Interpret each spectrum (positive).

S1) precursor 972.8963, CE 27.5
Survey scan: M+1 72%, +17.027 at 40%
peaks = [(69.0707, 291, "C5H9+"), (71.0863, 274, "C5H11+"), (79.0549, 88, "C6H7+"), (81.0706, 819, "C6H9+"), (83.0862, 491, "C6H11+"), (85.1018, 247, "C6H13+"), (93.0705, 139, "C7H9+"), (95.0861, 973, "C7H11+"), (97.1018, 471, "C7H13+"), (107.0861, 153, "C8H11+"), (109.1017, 629, "C8H13+"), (111.1173, 249, "C8H15+"), (121.1016, 333), (123.1172, 381), (125.1329, 69, "C9H17+"), (133.1015, 80, "C10H13+"), (135.1171, 306), (137.1328, 182), (147.1171, 70, "C11H15+"), (149.1328, 167), (151.1484, 112, "C11H19+"), (161.1328, 73, "C12H17+"), (163.1484, 117, "C12H19+"), (165.1641, 64, "C12H21+"), (175.1485, 73, "C13H19+"), (245.2268, 92, "C18H29+"), (247.2425, 91, "C18H31+"), (263.2374, 204, "C18H31O+"), (265.2530, 263), (339.2899, 62), (411.3839, 68), (601.5204, 919, "C39H69O4+"), (603.5355, 153), (671.5986, 60), (673.6141, 1000), (675.6298, 986)]
Result: Level 3: TG 59:3 | C62H114O6 | [M+NH4]+. RT 24.1 min.

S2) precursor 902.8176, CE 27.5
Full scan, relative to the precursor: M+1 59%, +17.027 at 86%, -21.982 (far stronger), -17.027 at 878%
peaks = [(67.0551, 165, "C5H7+"), (67.0597, 43), (69.0707, 189, "C5H9+"), (71.0864, 67, "C5H11+"), (79.0550, 31), (81.0706, 278, "C6H9+"), (83.0863, 233, "C6H11+"), (85.1019, 45, "C6H13+"), (93.0705, 54, "C7H9+"), (95.0862, 332, "C7H11+"), (97.1018, 207, "C7H13+"), (107.0861, 60, "C8H11+"), (109.1017, 194, "C8H13+"), (111.0810, 23), (111.1174, 110, "C8H15+"), (121.1016, 186), (123.1173, 98), (125.1329, 27), (135.1172, 189), (137.1328, 44), (149.1328, 93), (151.1485, 40, "C11H19+"), (153.1277, 31), (163.1484, 40), (165.1642, 37), (247.2425, 81, "C18H31+"), (265.2531, 233, "C18H33O+"), (339.2899, 58, "C19H40NaO3+"), (601.5203, 73, "C37H70NaO4+"), (603.5361, 1000, "C37H72NaO4+"), (605.5508, 80, "C37H74NaO4+")]
Result: Composition C55H109NNaO6+; not identified further. Another ion of the same compound would help confirm this. Estimated probability 0.97. RT 24.2 min.

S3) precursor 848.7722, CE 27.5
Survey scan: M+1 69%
peaks = [(61.0544, 41), (67.0551, 243, "C5H7+"), (69.0707, 316, "C5H9+"), (71.0863, 375, "C5H11+"), (81.0706, 486, "C6H9+"), (83.0863, 410, "C6H11+"), (85.1019, 281, "C6H13+"), (93.0705, 69, "C7H9+"), (95.0862, 624, "C7H11+"), (97.1018, 312, "C7H13+"), (99.0810, 37), (107.0861, 72, "C8H11+"), (109.1017, 369, "C8H13+"), (111.1174, 180, "C8H15+"), (121.1017, 251), (123.1173, 209), (125.1329, 48, "C9H17+"), (135.1172, 230), (137.1328, 114), (149.1329, 115), (151.1485, 54, "C11H19+"), (163.1485, 56, "C12H19+"), (165.1641, 45, "C12H21+"), (211.2062, 38), (219.2111, 46, "C16H27+"), (237.2217, 101, "C16H29O+"), (239.2375, 74, "C16H31O+"), (247.2426, 78, "C18H31+"), (265.2532, 208, "C18H33O+"), (313.2742, 55), (339.2902, 42, "C21H39O3+"), (549.4892, 1000, "C35H65O4+"), (551.5044, 181), (575.5048, 760, "C37H67O4+"), (577.5205, 435, "C37H69O4+"), (603.5360, 234, "C39H71O4+")]
Result: triacylglycerol; TG 50:2; C53H98O6; [M+NH4]+. Only the total of carbons and double bonds is known. RT 24.2 min.

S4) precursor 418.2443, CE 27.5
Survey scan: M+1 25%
peaks = [(55.0550, 61, "C4H7+"), (101.0603, 70, "C5H9O2+"), (111.0446, 142, "C6H7O2+"), (129.0550, 444, "C6H9O3+"), (147.0655, 292, "C6H11O4+"), (171.1019, 109, "C9H15O3+"), (183.1020, 293, "C10H15O3+"), (189.1126, 27), (201.1126, 1000, "C10H17O4+"), (231.1597, 25), (255.1597, 76, "C14H23O4+"), (261.1705, 36), (311.1503, 29), (329.1601, 45), (401.2176, 65)]
Result: Composition C20H36NO8+; not identified further. Estimated probability 1.00. RT 24.2 min.

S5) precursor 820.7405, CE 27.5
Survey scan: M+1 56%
peaks = [(57.0708, 418, "C4H9+"), (67.0551, 326, "C5H7+"), (69.0707, 352, "C5H9+"), (71.0863, 390, "C5H11+"), (81.0706, 685, "C6H9+"), (83.0862, 466, "C6H11+"), (85.1019, 303, "C6H13+"), (93.0705, 112, "C7H9+"), (95.0862, 807, "C7H11+"), (96.9625, 92), (97.1018, 419, "C7H13+"), (107.0861, 93, "C8H11+"), (109.1017, 545, "C8H13+"), (111.1174, 189, "C8H15+"), (121.1017, 276), (123.1173, 301), (125.1328, 62, "C9H17+"), (135.1172, 290), (137.1328, 168), (149.1328, 157), (151.1487, 55, "C11H19+"), (209.1903, 57, "C14H25O+"), (211.2061, 87, "C14H27O+"), (237.2220, 103, "C16H29O+"), (239.2377, 70, "C16H31O+"), (247.2428, 66, "C18H31+"), (263.2373, 67), (265.2531, 177, "C18H33O+"), (285.2430, 59), (521.4578, 1000, "C33H61O4+"), (523.4733, 368, "C33H63O4+"), (547.4736, 656, "C35H63O4+"), (549.4894, 538, "C35H65O4+"), (575.5048, 463, "C37H67O4+"), (577.5206, 194, "C37H69O4+"), (603.5359, 225, "C39H71O4+")]
Result: Lipid: TG 48:2 (C51H94O6, [M+NH4]+). RT 24.2 min.

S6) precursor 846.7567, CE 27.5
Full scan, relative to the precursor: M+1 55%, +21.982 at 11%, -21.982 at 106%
peaks = [(66.0682, 110), (67.0551, 417, "C5H7+"), (69.0707, 362, "C5H9+"), (71.0864, 318, "C5H11+"), (81.0706, 803, "C6H9+"), (83.0863, 512, "C6H11+"), (85.1019, 209, "C6H13+"), (93.0706, 138, "C7H9+"), (95.0862, 1000, "C7H11+"), (97.1018, 439, "C7H13+"), (107.0861, 134, "C8H11+"), (109.1017, 580, "C8H13+"), (111.1173, 236, "C8H15+"), (121.1016, 400), (123.1173, 371), (129.0550, 64, "C6H9O3+"), (135.1172, 364), (137.1328, 187), (147.1172, 68, "C11H15+"), (149.1328, 219), (151.1484, 78, "C11H19+"), (163.1485, 120, "C12H19+"), (201.1127, 100, "C10H17O4+"), (219.2110, 81, "C16H27+"), (237.2216, 184, "C16H29O+"), (239.0952, 64), (247.2430, 64, "C18H31+"), (263.2378, 133, "C18H31O+"), (265.2532, 157, "C18H33O+"), (311.2584, 65), (547.4735, 870, "C35H63O4+"), (549.4890, 773, "C35H65O4+"), (573.4890, 374, "C37H65O4+"), (575.5047, 774, "C37H67O4+"), (601.5206, 347, "C39H69O4+"), (603.5358, 104)]
Result: triacylglycerol; TG 50:3; C53H96O6; [M+NH4]+. RT 24.2 min.

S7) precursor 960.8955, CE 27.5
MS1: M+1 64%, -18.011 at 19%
peaks = [(67.0551, 306, "C5H7+"), (69.0707, 383, "C5H9+"), (71.0864, 375, "C5H11+"), (81.0707, 675, "C6H9+"), (83.0863, 625, "C6H11+"), (85.1019, 253, "C6H13+"), (93.0706, 89, "C7H9+"), (95.0862, 872, "C7H11+"), (97.1018, 519, "C7H13+"), (107.0862, 80, "C8H11+"), (109.1018, 542, "C8H13+"), (111.1174, 304, "C8H15+"), (121.1017, 235), (123.1173, 286), (125.1329, 86, "C9H17+"), (135.1172, 218), (137.1329, 146), (149.1329, 132), (151.1486, 82, "C11H19+"), (163.1485, 61, "C12H19+"), (165.1642, 53, "C12H21+"), (239.2377, 57, "C16H31O+"), (247.2426, 99, "C18H31+"), (265.2533, 237, "C18H33O+"), (321.3160, 49, "C22H41O+"), (349.3472, 159, "C24H45O+"), (377.3784, 57), (549.4893, 253, "C35H65O4+"), (577.5206, 753, "C37H69O4+"), (603.5318, 58), (605.5518, 241, "C39H73O4+"), (633.5832, 197, "C41H77O4+"), (659.5982, 152), (661.6144, 1000, "C43H81O4+"), (687.6301, 611, "C45H83O4+"), (715.6616, 195, "C47H87O4+")]
Result: [M+NH4]+ of TG 58:2, C61H114O6 (rule-based lipid annotation). RT 24.2 min.

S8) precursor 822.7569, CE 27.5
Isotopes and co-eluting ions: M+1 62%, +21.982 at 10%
peaks = [(57.0704, 367, "C4H9+"), (61.0541, 55), (67.0547, 183, "C5H7+"), (69.0703, 243, "C5H9+"), (71.0860, 479, "C5H11+"), (81.0702, 437, "C6H9+"), (83.0863, 368, "C6H11+"), (85.1019, 307, "C6H13+"), (95.0862, 571, "C7H11+"), (97.1018, 291, "C7H13+"), (99.1176, 32), (107.0862, 42, "C8H11+"), (109.1018, 403, "C8H13+"), (111.1174, 163, "C8H15+"), (121.1016, 138), (123.1173, 212), (125.1329, 33), (135.1172, 141), (137.1329, 118), (149.1329, 73), (151.1485, 64, "C11H19+"), (165.1640, 38), (211.2061, 136, "C14H27O+"), (229.2168, 33), (237.2221, 44, "C16H29O+"), (239.2377, 107, "C16H31O+"), (247.2425, 49, "C18H31+"), (265.2534, 131, "C18H33O+"), (285.2426, 34), (299.2947, 36), (313.2744, 53, "C19H37O3+"), (521.4583, 67, "C33H61O4+"), (523.4735, 797, "C33H63O4+"), (549.4892, 1000, "C35H65O4+"), (551.5045, 141, "C35H67O4+"), (577.5205, 612, "C37H69O4+")]
Result: Lipid: TG 48:1 (C51H96O6, [M+NH4]+). RT 24.2 min.

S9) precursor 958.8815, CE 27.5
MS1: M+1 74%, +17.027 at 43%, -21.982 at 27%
peaks = [(67.0551, 469, "C5H7+"), (69.0707, 331, "C5H9+"), (71.0864, 514, "C5H11+"), (79.0550, 134, "C6H7+"), (81.0706, 840, "C6H9+"), (83.0863, 554, "C6H11+"), (85.1019, 400, "C6H13+"), (93.0706, 226, "C7H9+"), (95.0862, 1000, "C7H11+"), (97.1019, 540, "C7H13+"), (107.0862, 201, "C8H11+"), (109.1018, 620, "C8H13+"), (111.1174, 296, "C8H15+"), (121.1017, 407), (123.1174, 397), (133.1016, 117, "C10H13+"), (135.1172, 337), (137.1329, 207), (149.1329, 191), (151.1485, 103, "C11H19+"), (163.1485, 135, "C12H19+"), (261.2219, 167, "C18H29O+"), (263.2377, 113, "C18H31O+"), (265.2532, 150, "C18H33O+"), (573.4888, 168), (601.5206, 595, "C39H69O4+"), (603.5361, 193, "C39H71O4+"), (607.5673, 190, "C39H75O4+"), (629.5526, 247, "C41H73O4+"), (631.5667, 142), (635.5986, 158, "C41H79O4+"), (657.5831, 478, "C43H77O4+"), (659.5989, 711, "C43H79O4+"), (661.6147, 462, "C43H81O4+"), (663.6299, 344, "C43H83O4+"), (685.6149, 171, "C45H81O4+")]
Result: Level 3: TG 58:3 | C61H112O6 | [M+NH4]+. RT 24.2 min.

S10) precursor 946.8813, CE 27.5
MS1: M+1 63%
peaks = [(67.0551, 249, "C5H7+"), (69.0707, 298, "C5H9+"), (71.0863, 268, "C5H11+"), (81.0706, 523, "C6H9+"), (83.0863, 453, "C6H11+"), (85.1019, 211, "C6H13+"), (93.0705, 69, "C7H9+"), (95.0862, 666, "C7H11+"), (97.1018, 414, "C7H13+"), (107.0861, 76, "C8H11+"), (109.1018, 424, "C8H13+"), (111.1174, 236, "C8H15+"), (121.1017, 237), (123.1173, 203), (125.1329, 74, "C9H17+"), (135.1172, 256), (137.1328, 106), (149.1328, 134), (151.1485, 72, "C11H19+"), (163.1485, 51, "C12H19+"), (165.1642, 53, "C12H21+"), (247.2426, 89, "C18H31+"), (265.2532, 248, "C18H33O+"), (339.2900, 51, "C21H39O3+"), (575.5048, 70, "C37H67O4+"), (577.5206, 95, "C37H69O4+"), (603.5361, 341, "C39H71O4+"), (605.5518, 172, "C39H73O4+"), (617.5519, 143, "C40H73O4+"), (619.5675, 120, "C40H75O4+"), (631.5674, 82, "C41H75O4+"), (633.5832, 162, "C41H77O4+"), (645.5831, 210, "C42H77O4+"), (647.5989, 1000, "C42H79O4+"), (649.6139, 52), (673.6143, 109, "C44H81O4+")]
Result: triacylglycerol; TG 57:2; C60H112O6; [M+NH4]+. RT 24.2 min.

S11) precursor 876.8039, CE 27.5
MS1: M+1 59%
peaks = [(67.0551, 179, "C5H7+"), (69.0708, 222, "C5H9+"), (71.0864, 188, "C5H11+"), (79.0550, 27), (81.0707, 327, "C6H9+"), (83.0863, 305, "C6H11+"), (85.1019, 137, "C6H13+"), (93.0706, 47, "C7H9+"), (95.0862, 424, "C7H11+"), (97.1018, 228, "C7H13+"), (107.0861, 52, "C8H11+"), (109.1017, 262, "C8H13+"), (111.1174, 120, "C8H15+"), (121.1016, 174), (123.1173, 140), (125.1329, 32), (135.1172, 173), (137.1328, 65), (149.1329, 89), (151.1485, 50, "C11H19+"), (153.1277, 27), (163.1485, 36), (165.1642, 45, "C12H21+"), (239.2374, 60, "C16H31O+"), (247.2426, 85, "C18H31+"), (265.2531, 243, "C18H33O+"), (313.2743, 31), (339.2901, 39), (575.5048, 41, "C37H67O4+"), (576.5084, 22), (577.5207, 1000, "C37H69O4+"), (579.5333, 36), (603.5360, 513, "C39H71O4+"), (605.5506, 26)]
Result: Level 3: TG 52:2 | C55H102O6 | [M+NH4]+. Only the total of carbons and double bonds is known. RT 24.2 min.

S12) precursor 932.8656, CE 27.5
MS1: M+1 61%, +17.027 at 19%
peaks = [(67.0550, 415, "C5H7+"), (69.0707, 343, "C5H9+"), (71.0863, 508, "C5H11+"), (79.0550, 62, "C6H7+"), (81.0706, 791, "C6H9+"), (83.0862, 567, "C6H11+"), (85.1019, 390, "C6H13+"), (93.0705, 117, "C7H9+"), (95.0862, 1000, "C7H11+"), (97.1018, 543, "C7H13+"), (107.0861, 115, "C8H11+"), (109.1017, 622, "C8H13+"), (111.1173, 255, "C8H15+"), (121.1016, 286), (123.1173, 372), (125.1329, 87, "C9H17+"), (135.1172, 249), (137.1328, 175), (149.1328, 146), (151.1484, 114, "C11H19+"), (163.1484, 76, "C12H19+"), (165.1642, 60, "C12H21+"), (245.2266, 57), (247.2425, 81, "C18H31+"), (263.2374, 130, "C18H31O+"), (265.2531, 195, "C18H33O+"), (339.2898, 65), (341.3058, 75, "C21H41O3+"), (575.5045, 148), (603.5361, 813, "C39H71O4+"), (605.5513, 339), (607.5672, 73, "C39H75O4+"), (631.5673, 771, "C41H75O4+"), (633.5828, 872), (635.5986, 595, "C41H79O4+"), (659.5984, 166)]
Result: Level 3: TG 56:2 | C59H110O6 | [M+NH4]+. RT 24.3 min.

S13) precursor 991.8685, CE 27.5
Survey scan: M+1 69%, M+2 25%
peaks = [(69.0703, 26, "C5H9+"), (71.0859, 10, "C5H11+"), (81.0701, 44, "C6H9+"), (83.0858, 39, "C6H11+"), (85.1014, 10, "C6H13+"), (93.0705, 7), (95.0862, 52, "C7H11+"), (96.9643, 14), (97.1018, 39, "C7H13+"), (107.0862, 8, "C8H11+"), (109.1017, 36, "C8H13+"), (111.1174, 21, "C8H15+"), (121.1016, 22), (123.1173, 17), (125.1329, 7), (135.1172, 24), (137.1329, 6), (149.1330, 11), (163.1480, 6), (247.2421, 10), (265.2531, 35, "C18H33O+"), (349.3472, 17), (577.5203, 11), (599.5025, 10, "C37H68NaO4+"), (603.5360, 81), (625.5179, 123, "C39H70NaO4+"), (631.5676, 11), (653.5491, 14), (659.5968, 9, "C41H80NaO4+"), (681.5813, 17, "C43H78NaO4+"), (687.6299, 133), (709.6119, 192, "C45H82NaO4+"), (713.6458, 7), (735.6265, 12), (923.8079, 9, "C58H108NaO6+ (C5H8 lost)"), (991.8686, 1000, "precursor")]
Result: Best ion formula, uncertain: C63H116NaO6+. RT 24.3 min.

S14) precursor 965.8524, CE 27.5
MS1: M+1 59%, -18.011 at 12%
peaks = [(67.0551, 25, "C5H7+"), (69.0707, 34, "C5H9+"), (71.0864, 31, "C5H11+"), (81.0706, 47, "C6H9+"), (83.0863, 48, "C6H11+"), (85.1019, 19, "C6H13+"), (95.0862, 60, "C7H11+"), (96.9634, 10), (97.1018, 41, "C7H13+"), (109.1018, 38, "C8H13+"), (111.1174, 22, "C8H15+"), (121.1016, 16), (123.1174, 25), (125.1329, 6, "C9H17+"), (135.1172, 19), (137.1329, 11), (149.1328, 9), (239.2373, 7, "C16H31O+"), (247.2425, 8, "C18H31+"), (265.2534, 18, "C18H33O+"), (349.3473, 16, "C24H45O+"), (549.4904, 8, "C35H65O4+"), (577.5207, 92), (599.5026, 113, "C37H68NaO4+"), (605.5522, 15), (627.5333, 16), (633.5826, 9, "C39H78NaO4+"), (655.5644, 12), (659.5988, 11), (661.6144, 82), (681.5804, 18), (683.5963, 83, "C43H80NaO4+"), (687.6300, 76), (709.6121, 109, "C45H82NaO4+"), (897.8028, 7), (965.8533, 1000, "precursor")]
Result: Best ion formula, uncertain: C61H114NaO6+. RT 24.3 min.

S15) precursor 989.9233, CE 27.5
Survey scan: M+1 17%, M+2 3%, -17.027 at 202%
peaks = [(69.0707, 525, "C5H9+"), (70.0741, 99), (71.0864, 184, "C5H11+"), (81.0706, 706, "C6H9+"), (82.0740, 194), (83.0863, 726, "C6H11+"), (84.0896, 198), (85.1019, 146, "C6H13+"), (93.0705, 120, "C7H9+"), (95.0862, 832, "C7H11+"), (96.0895, 294), (97.1018, 667, "C7H13+"), (98.1051, 205), (109.1017, 527, "C8H13+"), (110.1051, 220), (111.1174, 345, "C8H15+"), (121.1016, 375), (122.1050, 151), (123.1172, 236), (124.1205, 117), (135.1171, 347), (136.1205, 186), (137.1328, 103), (149.1329, 175), (248.2461, 98), (265.2531, 255, "C18H33O+"), (266.2565, 266), (349.3472, 107, "C24H45O+"), (350.3503, 137), (604.5395, 387), (605.5425, 629, "C38H71NO4+•"), (606.5463, 407), (687.6290, 121, "C40H83N2O6+"), (688.6327, 501), (689.6366, 1000, "C44H83NO4+•"), (690.6400, 970)]
Result: Composition C62H121N2O6+; not identified further. Another ion of the same compound would help confirm this. Estimated probability 0.97. RT 24.3 min.

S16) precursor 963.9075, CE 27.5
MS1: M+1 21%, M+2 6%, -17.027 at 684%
peaks = [(67.0551, 336, "C5H7+"), (69.0707, 540, "C5H9+"), (71.0864, 432, "C5H11+"), (72.0897, 131), (81.0706, 822, "C6H9+"), (82.0740, 210), (83.0863, 790, "C6H11+"), (84.0896, 222), (85.1019, 359, "C6H13+"), (95.0862, 1000, "C7H11+"), (96.0895, 326), (97.1018, 647, "C7H13+"), (98.1052, 218), (109.1017, 604, "C8H13+"), (110.1051, 223), (111.1173, 295, "C8H15+"), (121.1017, 257), (123.1173, 319), (124.1206, 142), (135.1172, 256), (137.1328, 163), (265.2531, 140, "C18H33O+"), (266.2565, 179), (350.3503, 168), (578.5237, 499), (579.5270, 792), (580.5303, 405), (607.5587, 169), (661.6085, 200), (662.6156, 437), (663.6208, 637), (664.6243, 568), (688.6329, 215), (689.6364, 533, "C44H83NO4+•"), (690.6397, 543), (895.8101, 135)]
Result: Composition C60H119N2O6+; not identified further. Another ion of the same compound would help confirm this. Estimated probability 0.97. RT 24.3 min.

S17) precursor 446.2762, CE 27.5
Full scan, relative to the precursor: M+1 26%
peaks = [(55.0551, 167, "C4H7+"), (71.0499, 102, "C4H7O+"), (81.0706, 44, "C6H9+"), (83.0863, 469, "C6H11+"), (87.0448, 29), (95.0862, 32), (96.9635, 159), (101.0603, 184, "C5H9O2+"), (101.0967, 56, "C6H13O+"), (111.0446, 441, "C6H7O2+"), (129.0551, 1000, "C6H9O3+"), (141.0913, 130, "C8H13O2+"), (147.0655, 738, "C6H11O4+"), (171.1019, 216, "C9H15O3+"), (175.1121, 29), (183.1021, 317, "C10H15O3+"), (189.1128, 76, "C9H17O4+"), (193.1228, 54, "C12H17O2+"), (201.1126, 564, "C10H17O4+"), (207.1233, 32), (211.1333, 591, "C12H19O3+"), (229.1439, 681, "C12H21O4+"), (231.1596, 55, "C12H23O4+"), (271.1906, 125), (283.1909, 137), (289.2015, 93, "C15H29O5+"), (301.2023, 37), (313.2743, 52), (321.1713, 34), (329.1607, 28), (339.1803, 107), (357.1914, 63), (393.2269, 27), (411.2388, 41, "C22H35O7+ (H2O + NH3 lost)"), (411.3120, 39), (429.2495, 136, "C22H37O8+ (NH3 lost)")]
Result: Ion C22H40NO8+, likely [M+NH4]+ of C22H36O8; structure open. Estimated probability 0.92. RT 24.3 min.
Structure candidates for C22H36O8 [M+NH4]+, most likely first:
O=C1CCCCC(=O)OCCCCOC(=O)CCCCC(=O)OCCCCCCO1 (in silico), p=0.09
CC1(C)COC(=O)CCCCC(=O)OCC(C)(C)COC(=O)CCCCC(=O)OC1, p=0.04
O=C1CCCCCCC(=O)OCCCCOC(=O)CCCCC(=O)OCCCCO1 (in silico), p=0.03
something else, p=0.84

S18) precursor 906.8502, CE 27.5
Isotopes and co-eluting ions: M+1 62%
peaks = [(67.0551, 127, "C5H7+"), (69.0707, 139, "C5H9+"), (71.0863, 276, "C5H11+"), (81.0706, 269, "C6H9+"), (83.0862, 248, "C6H11+"), (85.1019, 219, "C6H13+"), (93.0705, 24), (95.0862, 396, "C7H11+"), (97.1018, 253, "C7H13+"), (99.1174, 28), (107.0860, 24), (109.1017, 265, "C8H13+"), (111.1174, 132, "C8H15+"), (121.1016, 89), (123.1173, 139), (125.1329, 38), (135.1172, 86), (137.1328, 73), (149.1328, 43), (151.1484, 41, "C11H19+"), (165.1641, 28), (247.2425, 45, "C18H31+"), (249.2581, 23), (265.2531, 116, "C18H33O+"), (267.2688, 84, "C18H35O+"), (341.3056, 47), (577.5205, 91, "C37H69O4+"), (605.5518, 1000, "C39H73O4+"), (607.5674, 540, "C39H75O4+"), (633.5829, 94, "C41H77O4+")]
Result: Lipid: TG 54:1 (C57H108O6, [M+NH4]+). Only the total of carbons and double bonds is known. RT 24.3 min.

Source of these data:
Sample origin: Homo sapiens
MS platform: Thermo Q Exactive Orbitrap
Preparation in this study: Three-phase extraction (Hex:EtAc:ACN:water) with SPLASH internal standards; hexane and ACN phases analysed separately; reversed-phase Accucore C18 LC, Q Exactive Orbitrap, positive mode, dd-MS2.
This injection: material: adipose tissue; clinical group: healthy; extract: hexane phase (neutral lipids); extraction phase: HEX; chromatography: Reversed phase; Thermo Accucore C18 (150 x 2.1mm,2.6um)
Title: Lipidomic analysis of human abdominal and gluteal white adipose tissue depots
